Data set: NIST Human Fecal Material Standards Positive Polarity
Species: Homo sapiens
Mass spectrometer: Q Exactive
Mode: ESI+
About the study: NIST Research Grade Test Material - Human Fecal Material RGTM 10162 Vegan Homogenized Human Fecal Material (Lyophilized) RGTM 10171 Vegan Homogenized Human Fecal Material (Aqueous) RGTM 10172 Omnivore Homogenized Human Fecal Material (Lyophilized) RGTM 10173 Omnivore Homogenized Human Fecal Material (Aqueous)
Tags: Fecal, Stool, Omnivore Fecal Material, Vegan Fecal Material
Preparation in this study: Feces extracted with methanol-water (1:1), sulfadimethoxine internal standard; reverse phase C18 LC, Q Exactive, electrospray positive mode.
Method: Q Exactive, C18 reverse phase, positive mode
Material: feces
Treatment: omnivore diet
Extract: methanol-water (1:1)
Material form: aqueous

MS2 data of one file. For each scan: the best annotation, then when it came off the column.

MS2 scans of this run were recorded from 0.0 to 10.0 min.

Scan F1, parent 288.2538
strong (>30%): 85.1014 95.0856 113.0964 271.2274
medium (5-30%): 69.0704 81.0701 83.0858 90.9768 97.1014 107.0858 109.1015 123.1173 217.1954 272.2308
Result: Composition C16H34NO3+; not identified further. Likely class: Fatty Acyls. Eluted at 5.5 min.
Peak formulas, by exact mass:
  271.2274 C16H31O3+ (NH3 lost)
  217.1954 C16H25+ (H9NO3 lost)
  123.1173 C9H15+ (C7H19NO3 lost)
  113.0964 C7H13O+ (C9H21NO2 lost)
  109.1015 C8H13+ (C8H21NO3 lost)
  107.0858 C8H11+ (C8H23NO3 lost)
  97.1014 C7H13+ (C9H21NO3 lost)
  95.0856 C7H11+ (C9H23NO3 lost)
  85.1014 C6H13+
  83.0858 C6H11+
  81.0701 C6H9+
  69.0704 C5H9+

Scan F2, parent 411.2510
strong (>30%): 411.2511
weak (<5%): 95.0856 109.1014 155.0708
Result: Likely formula C24H36O4 ([M+Na]+, ion C24H36NaO4+). Likely class: Steroids and steroid derivatives. Another ion of the same compound would help confirm this. Eluted at 4.8 min.
Peak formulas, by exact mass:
  411.2511 C24H36NaO4+ precursor
  155.0708 C8H11O3+
  109.1014 C8H13+
  95.0856 C7H11+

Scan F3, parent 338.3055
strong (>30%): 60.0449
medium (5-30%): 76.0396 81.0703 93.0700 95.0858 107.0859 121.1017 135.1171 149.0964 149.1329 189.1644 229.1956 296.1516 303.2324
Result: Composition C21H40NO2+; not identified further. Eluted at 5.3 min.
Peak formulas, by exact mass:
  149.1329 C11H17+ (C10H23NO2 lost)
  149.0964 C10H13O+ (C11H27NO lost)
  135.1171 C10H15+
  121.1017 C9H13+
  107.0859 C8H11+
  95.0858 C7H11+
  93.0700 C7H9+
  81.0703 C6H9+
  76.0396 C2H6NO2+
  60.0449 C2H6NO+

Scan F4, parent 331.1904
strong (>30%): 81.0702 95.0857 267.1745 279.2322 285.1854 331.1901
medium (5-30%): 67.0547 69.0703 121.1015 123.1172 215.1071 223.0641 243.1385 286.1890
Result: Composition C20H27O4+; not identified further. Eluted at 5.1 min.
Peak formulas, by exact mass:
  331.1901 C20H27O4+ precursor
  285.1854 C19H25O2+ (CH2O2 lost)
  267.1745 C19H23O+ (CH2O2 + H2O lost)
  243.1385 C16H19O2+ (C4H8O2 lost)
  215.1071 C14H15O2+ (C6H12O2 lost)
  123.1172 C9H15+
  121.1015 C9H13+
  95.0857 C7H11+
  81.0702 C6H9+
  69.0703 C5H9+
  67.0547 C5H7+

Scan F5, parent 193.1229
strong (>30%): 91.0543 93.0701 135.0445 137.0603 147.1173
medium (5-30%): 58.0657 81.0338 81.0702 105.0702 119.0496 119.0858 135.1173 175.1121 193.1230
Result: Composition C12H17O2+; not identified further. Eluted at 4.6 min.
Peak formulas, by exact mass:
  193.1230 C12H17O2+ precursor
  175.1121 C12H15O+ (H2O lost)
  147.1173 C11H15+ (CH2O2 lost)
  137.0603 C8H9O2+ (C4H8 lost)
  135.1173 C10H15+ (C2H2O2 lost)
  135.0445 C8H7O2+ (C4H10 lost)
  119.0858 C9H11+ (C3H6O2 lost)
  119.0496 C8H7O+ (C4H10O lost)
  105.0702 C8H9+ (C4H8O2 lost)
  93.0701 C7H9+ (C5H8O2 lost)
  91.0543 C7H7+ (C5H10O2 lost)
  81.0702 C6H9+ (C6H8O2 lost)
  81.0338 C5H5O+ (C7H12O lost)

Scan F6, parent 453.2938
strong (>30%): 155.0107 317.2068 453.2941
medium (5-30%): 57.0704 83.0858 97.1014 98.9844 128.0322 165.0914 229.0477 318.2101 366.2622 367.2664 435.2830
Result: Likely formula C22H42N2O6 ([M+Na]+, ion C22H42N2NaO6+). Eluted at 5.4 min.
Possible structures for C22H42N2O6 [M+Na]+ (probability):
  5% N-3-hydroxy-13-methyl-hexadecanoyl glycyl-serine, CC(C)CCCCCCCCCCCC(O)CC(=O)NCC(=O)NC(CO)C(=O)O
  4% CCCCCCCCCCCCCCCC(=O)NC(CO)C(=O)NC(CO)C(=O)O (in silico)
  3% CCCC(C)CCCCCCCCCC(O)CC(=O)NCC(=O)NC(CO)C(=O)O
  88% none of these
Peak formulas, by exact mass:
  453.2941 C22H42N2NaO6+ precursor
  435.2830 C22H40N2NaO5+ (H2O lost)
  366.2622 C19H37NNaO4+ (C3H5NO2 lost)
  317.2068 C15H29N2O5+ (C7H13NaO lost)
  165.0914 C10H13O2+
  128.0322 C3H7NNaO3+
  97.1014 C7H13+
  83.0858 C6H11+
  57.0704 C4H9+

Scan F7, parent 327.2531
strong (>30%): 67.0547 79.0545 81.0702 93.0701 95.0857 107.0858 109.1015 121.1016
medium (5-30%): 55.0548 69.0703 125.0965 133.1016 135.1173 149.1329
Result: Likely formula C19H34O4 ([M+H]+, ion C19H35O4+). Eluted at 5.3 min.
Peak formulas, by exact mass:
  149.1329 C11H17+ (C8H18O4 lost)
  135.1173 C10H15+ (C9H20O4 lost)
  133.1016 C10H13+ (C9H22O4 lost)
  125.0965 C8H13O+
  121.1016 C9H13+
  109.1015 C8H13+
  107.0858 C8H11+
  95.0857 C7H11+
  93.0701 C7H9+
  81.0702 C6H9+
  79.0545 C6H7+
  69.0703 C5H9+
  67.0547 C5H7+
  55.0548 C4H7+

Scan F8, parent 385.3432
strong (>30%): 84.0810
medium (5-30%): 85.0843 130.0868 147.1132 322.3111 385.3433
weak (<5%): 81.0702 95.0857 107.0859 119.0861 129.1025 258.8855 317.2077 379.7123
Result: Likely formula C22H44N2O3 ([M+H]+, ion C22H45N2O3+). Eluted at 5.2 min.
Possible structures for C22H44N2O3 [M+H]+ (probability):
  18% 2-amino-6-(hexadecanoylamino)hexanoic acid, CCCCCCCCCCCCCCCC(=O)NCCCCC(N)C(=O)O
  12% Lys-C16:0, CCCCCCCCCCCCCCCC(=O)NC(CCCCN)C(=O)O
  70% none of these
Peak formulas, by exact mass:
  385.3433 C22H45N2O3+ precursor
  322.3111 C21H40NO+ (CH5NO2 lost)
  147.1132 C6H15N2O2+
  130.0868 C6H12NO2+
  84.0810 C5H10N+

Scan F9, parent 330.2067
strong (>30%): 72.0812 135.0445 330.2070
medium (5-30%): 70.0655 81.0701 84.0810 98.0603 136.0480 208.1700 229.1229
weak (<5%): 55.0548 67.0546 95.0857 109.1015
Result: Composition C20H28NO3+; not identified further. Eluted at 5.3 min.
Peak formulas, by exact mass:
  330.2070 C20H28NO3+ precursor
  229.1229 C15H17O2+ (C5H11NO lost)
  208.1700 C13H22NO+ (C7H6O2 lost)
  135.0445 C8H7O2+ (C12H21NO lost)
  109.1015 C8H13+
  98.0603 C5H8NO+
  84.0810 C5H10N+
  81.0701 C6H9+
  72.0812 C4H10N+
  70.0655 C4H8N+
  55.0548 C4H7+

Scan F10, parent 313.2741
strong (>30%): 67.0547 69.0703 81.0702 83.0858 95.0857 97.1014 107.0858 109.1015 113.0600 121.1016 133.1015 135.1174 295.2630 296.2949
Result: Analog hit: FA 18:1 | [M+H]+ | delta +30.0106 | +CH2O. Ion C19H37O3+, neutral C19H36O3. The scaffold is a hypothesis. Eluted at 5.6 min.
Peak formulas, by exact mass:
  295.2630 C19H35O2+ (H2O lost)
  135.1174 C10H15+ (C9H22O3 lost)
  133.1015 C10H13+ (C9H24O3 lost)
  121.1016 C9H13+ (C10H24O3 lost)
  109.1015 C8H13+
  107.0858 C8H11+
  97.1014 C7H13+
  95.0857 C7H11+
  83.0858 C6H11+
  81.0702 C6H9+
  69.0703 C5H9+
  67.0547 C5H7+

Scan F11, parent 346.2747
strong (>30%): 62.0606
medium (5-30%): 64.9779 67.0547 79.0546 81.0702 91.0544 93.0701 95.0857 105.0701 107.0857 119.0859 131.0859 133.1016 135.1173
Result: Fragments are those of a N-acylethanolamine. Mass fits NAE 20:5, C22H35NO2, as [M+H]+. Eluted at 5.6 min.
Peak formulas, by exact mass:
  135.1173 C10H15+
  133.1016 C10H13+
  131.0859 C10H11+
  119.0859 C9H11+
  107.0857 C8H11+
  105.0701 C8H9+
  95.0857 C7H11+
  93.0701 C7H9+
  91.0544 C7H7+
  81.0702 C6H9+
  79.0546 C6H7+
  67.0547 C5H7+
  62.0606 C2H8NO+
